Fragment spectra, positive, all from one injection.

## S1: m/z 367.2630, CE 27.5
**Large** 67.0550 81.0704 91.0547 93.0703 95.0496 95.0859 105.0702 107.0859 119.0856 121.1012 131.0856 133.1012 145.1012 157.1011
The ion is C25H35O2+. Class: Prenol lipids.
Peak assignments: 157.1011: C12H13+; 145.1012: C11H13+; 133.1012: C10H13+; 131.0856: C10H11+; 121.1012: C9H13+; 119.0856: C9H11+; 107.0859: C8H11+; 105.0702: C8H9+; 95.0859: C7H11+; 95.0496: C6H7O+; 93.0703: C7H9+; 91.0547: C7H7+; 81.0704: C6H9+; 67.0550: C5H7+

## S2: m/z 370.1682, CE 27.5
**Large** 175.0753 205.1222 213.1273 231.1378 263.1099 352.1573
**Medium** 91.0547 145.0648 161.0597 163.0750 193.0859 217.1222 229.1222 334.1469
C18H28NO5S+; most likely C18H27NO5S as [M+H]+. No structure assigned.
Peak assignments: 352.1573: C18H26NO4S+; 334.1469: C18H24NO3S+; 263.1099: C15H19O2S+; 231.1378: C15H19O2+; 229.1222: C15H17O2+; 217.1222: C14H17O2+; 213.1273: C15H17O+; 205.1222: C13H17O2+; 193.0859: C11H13O3+; 175.0753: C11H11O2+; 163.0750: C10H11O2+; 161.0597: C10H9O2+; 145.0648: C10H9O+; 91.0547: C7H7+

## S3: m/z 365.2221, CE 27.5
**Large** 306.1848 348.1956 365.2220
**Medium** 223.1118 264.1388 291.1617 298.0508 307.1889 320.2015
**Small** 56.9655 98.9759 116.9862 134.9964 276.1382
C23H29N2O2+; most likely C23H28N2O2 as [M+H]+. No structure assigned.
Peak assignments: 365.2220: C23H29N2O2+ precursor; 348.1956: C23H26NO2+; 320.2015: C22H26NO+; 306.1848: C21H24NO+; 276.1382: C19H18NO+; 264.1388: C18H18NO+; 223.1118: C16H15O+

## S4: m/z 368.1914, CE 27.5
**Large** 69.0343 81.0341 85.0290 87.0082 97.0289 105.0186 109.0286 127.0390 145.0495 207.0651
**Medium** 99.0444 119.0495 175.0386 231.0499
C15H30NO9+; most likely C15H26O9 as [M+NH4]+. No structure assigned.
Chance of each structure for C15H26O9 [M+NH4]+: 0.18 CCCCCCOC1OC(COC(=O)CC(=O)O)C(O)C(O)C1O (in silico); 0.82 something else
Peak assignments: 175.0386: C10H7O3+; 145.0495: C6H9O4+; 127.0390: C6H7O3+; 119.0495: C8H7O+; 109.0286: C6H5O2+; 105.0186: C3H5O4+; 99.0444: C5H7O2+; 97.0289: C5H5O2+; 87.0082: C3H3O3+; 85.0290: C4H5O2+; 81.0341: C5H5O+; 69.0343: C4H5O+

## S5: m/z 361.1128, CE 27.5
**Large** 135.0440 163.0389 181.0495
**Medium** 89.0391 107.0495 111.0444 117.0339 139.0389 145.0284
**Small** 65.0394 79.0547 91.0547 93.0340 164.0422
C15H21O10+; most likely C15H20O10 as [M+H]+. No structure assigned.
Peak assignments: 181.0495: C9H9O4+; 163.0389: C9H7O3+; 145.0284: C9H5O2+; 139.0389: C7H7O3+; 135.0440: C8H7O2+; 117.0339: C8H5O+; 111.0444: C6H7O2+; 107.0495: C7H7O+; 93.0340: C6H5O+; 89.0391: C7H5+; 65.0394: C5H5+

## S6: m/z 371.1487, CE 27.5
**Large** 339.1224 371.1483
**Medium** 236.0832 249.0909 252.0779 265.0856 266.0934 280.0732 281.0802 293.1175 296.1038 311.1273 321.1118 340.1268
The ion is C21H23O6+.
Peak assignments: 371.1483: C21H23O6+ precursor; 339.1224: C20H19O5+; 321.1118: C20H17O4+; 311.1273: C19H19O4+; 296.1038: C18H16O4+•; 293.1175: C19H17O3+; 281.0802: C17H13O4+; 280.0732: C17H12O4+•; 266.0934: C17H14O3+•; 265.0856: C17H13O3+; 252.0779: C16H12O3+•; 249.0909: C17H13O2+

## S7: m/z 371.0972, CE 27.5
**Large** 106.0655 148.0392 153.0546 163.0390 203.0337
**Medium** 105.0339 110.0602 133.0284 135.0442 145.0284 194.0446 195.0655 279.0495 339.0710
The ion is C16H19O10+.
Peak assignments: 339.0710: C15H15O9+; 279.0495: C13H11O7+; 203.0337: C11H7O4+; 195.0655: C10H11O4+; 163.0390: C9H7O3+; 153.0546: C8H9O3+; 145.0284: C9H5O2+; 135.0442: C8H7O2+; 133.0284: C8H5O2+; 105.0339: C7H5O+

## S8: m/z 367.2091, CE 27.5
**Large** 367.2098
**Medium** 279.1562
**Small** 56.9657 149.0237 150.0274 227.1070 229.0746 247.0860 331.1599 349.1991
The ion is C18H32NaO6+.
Peak assignments: 367.2098: C18H32NaO6+ precursor; 349.1991: C18H30NaO5+; 279.1562: C14H24NaO4+; 149.0237: C8H5O3+

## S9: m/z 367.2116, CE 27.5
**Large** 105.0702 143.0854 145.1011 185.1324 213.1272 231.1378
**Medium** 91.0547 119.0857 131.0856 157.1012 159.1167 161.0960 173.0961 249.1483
The ion is C20H31O6+.
Peak assignments: 249.1483: C15H21O3+; 231.1378: C15H19O2+; 185.1324: C14H17+; 173.0961: C12H13O+; 161.0960: C11H13O+; 159.1167: C12H15+; 157.1012: C12H13+; 145.1011: C11H13+; 143.0854: C11H11+; 131.0856: C10H11+; 119.0857: C9H11+; 105.0702: C8H9+; 91.0547: C7H7+

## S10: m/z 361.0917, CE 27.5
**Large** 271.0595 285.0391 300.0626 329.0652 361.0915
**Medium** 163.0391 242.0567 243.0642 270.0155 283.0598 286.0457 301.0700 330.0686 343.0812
C18H17O8+; most likely C18H16O8 as [M+H]+. No structure assigned.
Chance of each structure for C18H16O8 [M+H]+: 0.42 COC(=O)c1ccc(O)c2oc3c(O)c(CCO)cc(OC)c3c(=O)c12; 0.58 something else
Peak assignments: 361.0915: C18H17O8+ precursor; 343.0812: C18H15O7+; 329.0652: C17H13O7+; 301.0700: C16H13O6+; 300.0626: C16H12O6+•; 285.0391: C15H9O6+; 283.0598: C16H11O5+; 271.0595: C15H11O5+; 163.0391: C9H7O3+

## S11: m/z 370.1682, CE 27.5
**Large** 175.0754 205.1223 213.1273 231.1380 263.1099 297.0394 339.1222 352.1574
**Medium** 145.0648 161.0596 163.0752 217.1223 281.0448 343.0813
C18H28NO5S+; most likely C18H27NO5S as [M+H]+. No structure assigned.
Peak assignments: 352.1574: C18H26NO4S+; 263.1099: C15H19O2S+; 231.1380: C15H19O2+; 217.1223: C14H17O2+; 213.1273: C15H17O+; 205.1223: C13H17O2+; 175.0754: C11H11O2+; 163.0752: C10H11O2+; 161.0596: C10H9O2+; 145.0648: C10H9O+

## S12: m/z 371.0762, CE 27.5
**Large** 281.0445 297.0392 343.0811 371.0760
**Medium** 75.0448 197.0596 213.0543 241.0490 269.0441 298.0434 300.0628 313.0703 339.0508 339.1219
C19H15O8+; most likely C19H14O8 as [M+H]+. No structure assigned.
Chance of each structure for C19H14O8 [M+H]+: 0.09 COC(=O)c1c(OC)cc2c(c1C)C(=O)c1c(cc3c(c1O)OCO3)C2=O; 0.04 COc1cccc2oc3c4c(cc(OC)c3c(=O)c12)OC1OC2OC2C41O (in silico); 0.87 something else
Peak assignments: 371.0760: C19H15O8+ precursor; 343.0811: C18H15O7+; 339.0508: C18H11O7+; 313.0703: C17H13O6+; 300.0628: C16H12O6+•; 297.0392: C16H9O6+; 281.0445: C16H9O5+; 269.0441: C15H9O5+; 241.0490: C14H9O4+; 213.0543: C13H9O3+; 197.0596: C13H9O2+; 75.0448: C3H7O2+

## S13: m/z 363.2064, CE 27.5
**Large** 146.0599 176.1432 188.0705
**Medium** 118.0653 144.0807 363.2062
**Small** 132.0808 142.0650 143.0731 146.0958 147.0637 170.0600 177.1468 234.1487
Best ion formula, uncertain: C23H27N2O2+.
Peak assignments: 363.2062: C23H27N2O2+ precursor; 188.0705: C11H10NO2+; 176.1432: C12H18N+; 146.0599: C9H8NO+; 144.0807: C10H10N+; 118.0653: C8H8N+

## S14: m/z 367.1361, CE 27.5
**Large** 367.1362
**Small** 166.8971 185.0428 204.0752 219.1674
The ion is C16H24NaO8+.
Chance of each structure for C16H24O8 [M+Na]+: 0.09 CC(C)(O)c1ccc(CO)c(OC2OC(CO)C(O)C(O)C2O)c1; 0.05 CCCc1c(O)ccc(OC2OC(CO)C(O)C(O)C2O)c1CO; 0.86 something else
Peak assignments: 367.1362: C16H24NaO8+ precursor; 204.0752: C10H13NaO3+•; 185.0428: C6H10NaO5+

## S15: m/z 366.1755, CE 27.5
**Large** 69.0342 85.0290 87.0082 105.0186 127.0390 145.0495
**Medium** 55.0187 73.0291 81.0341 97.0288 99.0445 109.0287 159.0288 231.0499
C15H28NO9+; most likely C15H24O9 as [M+NH4]+. No structure assigned.
Chance of each structure for C15H24O9 [M+NH4]+: 0.43 CCC=CCCOC1OC(COC(=O)CC(=O)O)C(O)C(O)C1O; 0.57 something else
Peak assignments: 159.0288: C6H7O5+; 145.0495: C6H9O4+; 127.0390: C6H7O3+; 109.0287: C6H5O2+; 105.0186: C3H5O4+; 99.0445: C5H7O2+; 97.0288: C5H5O2+; 87.0082: C3H3O3+; 85.0290: C4H5O2+; 81.0341: C5H5O+; 73.0291: C3H5O2+; 69.0342: C4H5O+; 55.0187: C3H3O+

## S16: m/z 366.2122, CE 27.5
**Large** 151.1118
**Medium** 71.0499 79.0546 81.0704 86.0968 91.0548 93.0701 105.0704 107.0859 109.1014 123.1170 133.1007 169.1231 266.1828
C16H32NO8+; most likely C16H28O8 as [M+NH4]+. No structure assigned.
Peak assignments: 169.1231: C10H17O2+; 151.1118: C10H15O+; 133.1007: C10H13+; 123.1170: C9H15+; 109.1014: C8H13+; 107.0859: C8H11+; 105.0704: C8H9+; 93.0701: C7H9+; 91.0548: C7H7+; 81.0704: C6H9+; 79.0546: C6H7+; 71.0499: C4H7O+

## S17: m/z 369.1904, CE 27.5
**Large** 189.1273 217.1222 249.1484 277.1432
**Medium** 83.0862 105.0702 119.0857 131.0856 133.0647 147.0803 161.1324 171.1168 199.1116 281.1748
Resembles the [M+H]+ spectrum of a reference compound (CC1C(=O)OC2C1CCC1(C)C(=O)C(=O)C(O)C(C)C21, m/z 281.1384); the precursor differs by +C4H8O2. Formula C19H28O7, [M+H]+. Treat the relationship as a lead only.
Peak assignments: 277.1432: C16H21O4+; 249.1484: C15H21O3+; 217.1222: C14H17O2+; 199.1116: C14H15O+; 189.1273: C13H17O+; 171.1168: C13H15+; 161.1324: C12H17+; 147.0803: C10H11O+; 131.0856: C10H11+; 119.0857: C9H11+; 105.0702: C8H9+

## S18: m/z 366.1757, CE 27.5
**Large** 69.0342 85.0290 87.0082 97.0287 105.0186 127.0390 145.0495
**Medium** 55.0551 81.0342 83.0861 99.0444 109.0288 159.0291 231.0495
C15H28NO9+; most likely C15H24O9 as [M+NH4]+. No structure assigned.
Chance of each structure for C15H24O9 [M+NH4]+: 0.43 CCC=CCCOC1OC(COC(=O)CC(=O)O)C(O)C(O)C1O; 0.57 something else
Peak assignments: 159.0291: C6H7O5+; 145.0495: C6H9O4+; 127.0390: C6H7O3+; 109.0288: C6H5O2+; 105.0186: C3H5O4+; 99.0444: C5H7O2+; 97.0287: C5H5O2+; 87.0082: C3H3O3+; 85.0290: C4H5O2+; 83.0861: C6H11+; 81.0342: C5H5O+; 69.0342: C4H5O+; 55.0551: C4H7+

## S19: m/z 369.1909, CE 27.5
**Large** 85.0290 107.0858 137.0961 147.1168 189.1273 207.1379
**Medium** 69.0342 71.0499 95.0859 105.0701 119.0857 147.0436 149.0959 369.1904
The ion is C19H29O7+.
Peak assignments: 369.1904: C19H29O7+ precursor; 207.1379: C13H19O2+; 189.1273: C13H17O+; 149.0959: C10H13O+; 147.1168: C11H15+; 147.0436: C9H7O2+; 137.0961: C9H13O+; 119.0857: C9H11+; 107.0858: C8H11+; 105.0701: C8H9+; 95.0859: C7H11+; 85.0290: C4H5O2+; 71.0499: C4H7O+; 69.0342: C4H5O+

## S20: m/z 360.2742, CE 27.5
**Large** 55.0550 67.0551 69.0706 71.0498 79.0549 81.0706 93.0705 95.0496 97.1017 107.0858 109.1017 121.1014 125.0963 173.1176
The ion is C19H38NO5+.
Peak assignments: 173.1176: C9H17O3+; 125.0963: C8H13O+; 121.1014: C9H13+; 109.1017: C8H13+; 107.0858: C8H11+; 97.1017: C7H13+; 95.0496: C6H7O+; 93.0705: C7H9+; 81.0706: C6H9+; 79.0549: C6H7+; 71.0498: C4H7O+; 69.0706: C5H9+; 67.0551: C5H7+; 55.0550: C4H7+

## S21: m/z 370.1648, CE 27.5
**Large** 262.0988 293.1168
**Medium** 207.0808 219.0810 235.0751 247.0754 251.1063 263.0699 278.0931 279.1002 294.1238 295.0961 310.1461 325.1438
The ion is C21H24NO5+.
Peak assignments: 325.1438: C20H21O4+; 295.0961: C18H15O4+; 293.1168: C19H17O3+; 278.0931: C18H14O3+•; 262.0988: C18H14O2+•; 251.1063: C17H15O2+; 235.0751: C16H11O2+; 219.0810: C16H11O+; 207.0808: C15H11O+

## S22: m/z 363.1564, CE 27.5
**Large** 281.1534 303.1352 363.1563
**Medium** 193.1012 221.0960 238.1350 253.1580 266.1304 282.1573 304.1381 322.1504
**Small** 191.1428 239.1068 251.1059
C21H24NaO4+; most likely C21H24O4 as [M+Na]+. No structure assigned.
Peak assignments: 363.1563: C21H24NaO4+ precursor; 303.1352: C19H20NaO2+; 281.1534: C19H21O2+; 239.1068: C16H15O2+; 221.0960: C16H13O+; 193.1012: C15H13+; 191.1428: C13H19O+

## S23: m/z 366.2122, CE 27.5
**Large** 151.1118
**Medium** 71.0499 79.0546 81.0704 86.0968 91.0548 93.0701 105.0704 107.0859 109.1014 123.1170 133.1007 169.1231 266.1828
C16H32NO8+; most likely C16H28O8 as [M+NH4]+. No structure assigned.
Peak assignments: 169.1231: C10H17O2+; 151.1118: C10H15O+; 133.1007: C10H13+; 123.1170: C9H15+; 109.1014: C8H13+; 107.0859: C8H11+; 105.0704: C8H9+; 93.0701: C7H9+; 91.0548: C7H7+; 81.0704: C6H9+; 79.0546: C6H7+; 71.0499: C4H7O+

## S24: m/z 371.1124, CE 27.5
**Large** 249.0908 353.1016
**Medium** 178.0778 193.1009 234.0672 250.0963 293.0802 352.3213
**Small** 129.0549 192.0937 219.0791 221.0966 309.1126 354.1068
C20H19O7+; most likely C20H18O7 as [M+H]+. No structure assigned.
Chance of each structure for C20H18O7 [M+H]+: 0.12 COc1cc2c(c3occc13)C1OC3OC4(O)CCC23C2C1OC(=O)C24C; 0.07 COC(=O)C1(C)CCC(O)c2c1ccc1c2c(=O)oc(=O)c2c(C)coc21 (in silico); 0.03 COc1cc(C=CC(=O)O)cc2c1OC(c1ccc(O)c(C)c1)C2C(=O)O; 0.78 something else
Peak assignments: 353.1016: C20H17O6+; 309.1126: C19H17O4+; 249.0908: C17H13O2+; 193.1009: C15H13+; 178.0778: C14H10+•

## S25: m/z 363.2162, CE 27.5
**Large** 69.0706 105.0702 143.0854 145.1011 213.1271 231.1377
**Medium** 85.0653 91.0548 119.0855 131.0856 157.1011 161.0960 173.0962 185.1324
C21H31O5+; most likely C21H30O5 as [M+H]+. No structure assigned.
Peak assignments: 231.1377: C15H19O2+; 213.1271: C15H17O+; 185.1324: C14H17+; 173.0962: C12H13O+; 161.0960: C11H13O+; 157.1011: C12H13+; 145.1011: C11H13+; 143.0854: C11H11+; 131.0856: C10H11+; 119.0855: C9H11+; 105.0702: C8H9+; 91.0548: C7H7+; 85.0653: C5H9O+; 69.0706: C5H9+

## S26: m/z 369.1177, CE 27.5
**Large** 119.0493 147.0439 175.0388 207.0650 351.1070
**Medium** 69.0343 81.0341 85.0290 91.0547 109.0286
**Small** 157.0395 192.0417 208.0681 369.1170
The ion is C17H21O9+. Class: Cinnamic acids and derivatives.
Peak assignments: 369.1170: C17H21O9+ precursor; 351.1070: C17H19O8+; 207.0650: C11H11O4+; 175.0388: C10H7O3+; 147.0439: C9H7O2+; 119.0493: C8H7O+; 109.0286: C6H5O2+; 91.0547: C7H7+; 85.0290: C4H5O2+; 81.0341: C5H5O+; 69.0343: C4H5O+

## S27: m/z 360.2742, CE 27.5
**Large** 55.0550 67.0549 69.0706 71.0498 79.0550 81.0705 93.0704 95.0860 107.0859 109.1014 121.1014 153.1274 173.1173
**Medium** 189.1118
C19H38NO5+; most likely C19H34O5 as [M+NH4]+. No structure assigned.
Peak assignments: 189.1118: C9H17O4+; 173.1173: C9H17O3+; 153.1274: C10H17O+; 121.1014: C9H13+; 109.1014: C8H13+; 107.0859: C8H11+; 95.0860: C7H11+; 93.0704: C7H9+; 81.0705: C6H9+; 79.0550: C6H7+; 71.0498: C4H7O+; 69.0706: C5H9+; 67.0549: C5H7+; 55.0550: C4H7+

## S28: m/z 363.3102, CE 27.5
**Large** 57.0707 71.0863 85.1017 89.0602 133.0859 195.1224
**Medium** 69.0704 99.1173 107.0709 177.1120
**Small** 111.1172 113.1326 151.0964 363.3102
[M+H]+ of 3,6,9,12-Tetraoxatetracosan-1-ol (C20H42O5); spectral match. CCCCCCCCCCCCOCCOCCOCCOCCO Chain isomers are possible.
Peak assignments: 363.3102: C20H43O5+ precursor; 195.1224: C8H19O5+; 151.0964: C6H15O4+; 113.1326: C8H17+; 111.1172: C8H15+; 107.0709: C4H11O3+; 99.1173: C7H15+; 85.1017: C6H13+; 71.0863: C5H11+; 69.0704: C5H9+; 57.0707: C4H9+

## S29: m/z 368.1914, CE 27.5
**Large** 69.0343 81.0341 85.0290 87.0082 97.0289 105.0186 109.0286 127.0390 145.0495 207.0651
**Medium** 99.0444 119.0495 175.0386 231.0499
C15H30NO9+; most likely C15H26O9 as [M+NH4]+. No structure assigned.
Chance of each structure for C15H26O9 [M+NH4]+: 0.18 CCCCCCOC1OC(COC(=O)CC(=O)O)C(O)C(O)C1O (in silico); 0.82 something else
Peak assignments: 175.0386: C10H7O3+; 145.0495: C6H9O4+; 127.0390: C6H7O3+; 119.0495: C8H7O+; 109.0286: C6H5O2+; 105.0186: C3H5O4+; 99.0444: C5H7O2+; 97.0289: C5H5O2+; 87.0082: C3H3O3+; 85.0290: C4H5O2+; 81.0341: C5H5O+; 69.0343: C4H5O+

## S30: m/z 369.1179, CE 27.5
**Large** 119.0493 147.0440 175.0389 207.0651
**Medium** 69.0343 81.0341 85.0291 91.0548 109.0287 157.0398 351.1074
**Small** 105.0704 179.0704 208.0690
The ion is C17H21O9+.
Peak assignments: 351.1074: C17H19O8+; 207.0651: C11H11O4+; 179.0704: C10H11O3+; 175.0389: C10H7O3+; 147.0440: C9H7O2+; 119.0493: C8H7O+; 109.0287: C6H5O2+; 91.0548: C7H7+; 85.0291: C4H5O2+; 81.0341: C5H5O+; 69.0343: C4H5O+

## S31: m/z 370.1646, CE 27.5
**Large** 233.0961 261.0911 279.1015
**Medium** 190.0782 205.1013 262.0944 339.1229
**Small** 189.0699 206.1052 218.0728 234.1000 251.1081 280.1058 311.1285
The ion is C21H24NO5+.
Peak assignments: 339.1229: C20H19O5+; 279.1015: C18H15O3+; 261.0911: C18H13O2+; 233.0961: C17H13O+; 205.1013: C16H13+

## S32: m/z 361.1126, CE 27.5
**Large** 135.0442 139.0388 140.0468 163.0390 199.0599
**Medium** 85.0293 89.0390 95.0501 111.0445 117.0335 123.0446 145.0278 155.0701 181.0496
C15H21O10+; most likely C15H20O10 as [M+H]+. No structure assigned.
Peak assignments: 199.0599: C9H11O5+; 181.0496: C9H9O4+; 163.0390: C9H7O3+; 155.0701: C8H11O3+; 145.0278: C9H5O2+; 140.0468: C7H8O3+•; 139.0388: C7H7O3+; 135.0442: C8H7O2+; 123.0446: C7H7O2+; 117.0335: C8H5O+; 111.0445: C6H7O2+; 95.0501: C6H7O+; 89.0390: C7H5+; 85.0293: C4H5O2+

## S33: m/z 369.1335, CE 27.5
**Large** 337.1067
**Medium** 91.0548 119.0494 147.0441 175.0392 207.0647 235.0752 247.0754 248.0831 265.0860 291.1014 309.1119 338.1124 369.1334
The ion is C21H21O6+.
Peak assignments: 369.1334: C21H21O6+ precursor; 337.1067: C20H17O5+; 309.1119: C19H17O4+; 291.1014: C19H15O3+; 265.0860: C17H13O3+; 247.0754: C17H11O2+; 235.0752: C16H11O2+; 207.0647: C11H11O4+; 175.0392: C10H7O3+; 147.0441: C9H7O2+; 119.0494: C8H7O+; 91.0548: C7H7+
